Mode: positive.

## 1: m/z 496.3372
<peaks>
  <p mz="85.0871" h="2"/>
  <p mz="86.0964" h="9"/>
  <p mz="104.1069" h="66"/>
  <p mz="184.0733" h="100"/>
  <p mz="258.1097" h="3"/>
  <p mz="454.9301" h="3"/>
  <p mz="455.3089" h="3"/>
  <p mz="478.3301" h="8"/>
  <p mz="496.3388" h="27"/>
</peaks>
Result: lysophosphatidylcholine; LPC 16:0; C24H50NO7P; [M+H]+. Retention 1084 s.
Fragment ions: 496.3388: C24H51NO7P+ (precursor); 478.3301: C24H49NO6P+; 184.0733: C5H15NO4P+; 104.1069: C5H14NO+; 86.0964: C5H12N+

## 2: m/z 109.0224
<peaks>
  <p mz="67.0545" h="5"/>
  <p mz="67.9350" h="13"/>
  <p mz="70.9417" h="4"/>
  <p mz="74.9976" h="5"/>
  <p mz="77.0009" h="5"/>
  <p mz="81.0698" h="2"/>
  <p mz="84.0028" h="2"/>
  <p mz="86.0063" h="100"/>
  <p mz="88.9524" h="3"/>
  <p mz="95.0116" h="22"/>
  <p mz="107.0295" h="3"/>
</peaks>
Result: Unknown. Retention 1086 s.

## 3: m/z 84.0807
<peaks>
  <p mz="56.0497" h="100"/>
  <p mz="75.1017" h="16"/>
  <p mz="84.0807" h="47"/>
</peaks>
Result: Composition C5H10N+; not identified further. Confidence 1.00. Retention 1092 s.
Fragment ions: 84.0807: C5H10N+ (precursor); 56.0497: C3H6N+
Structure candidates for C5H9N [M+H]+, most likely first: Pentanenitrile, CCCCC#N: 0.07; 2-Methylbutyronitrile, CCC(C)C#N: 0.03; none of these: 0.90

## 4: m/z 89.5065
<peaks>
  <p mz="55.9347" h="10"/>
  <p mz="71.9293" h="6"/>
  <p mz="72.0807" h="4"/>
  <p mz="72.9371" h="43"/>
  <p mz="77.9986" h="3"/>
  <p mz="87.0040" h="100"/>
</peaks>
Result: Unassigned. Retention 1093 s.

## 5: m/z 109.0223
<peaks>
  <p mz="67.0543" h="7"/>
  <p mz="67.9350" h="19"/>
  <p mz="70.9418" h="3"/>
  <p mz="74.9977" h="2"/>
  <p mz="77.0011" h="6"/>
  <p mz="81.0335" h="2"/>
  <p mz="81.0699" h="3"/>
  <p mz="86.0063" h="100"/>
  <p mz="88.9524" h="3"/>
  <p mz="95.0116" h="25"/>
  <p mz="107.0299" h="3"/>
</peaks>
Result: Not annotated. Retention 1093 s.

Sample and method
Organism: Homo sapiens
Run details: material: urine; method: LC-MS/MS positive, data-dependent MS2 setting IE0; treatment: nonsmokers
Data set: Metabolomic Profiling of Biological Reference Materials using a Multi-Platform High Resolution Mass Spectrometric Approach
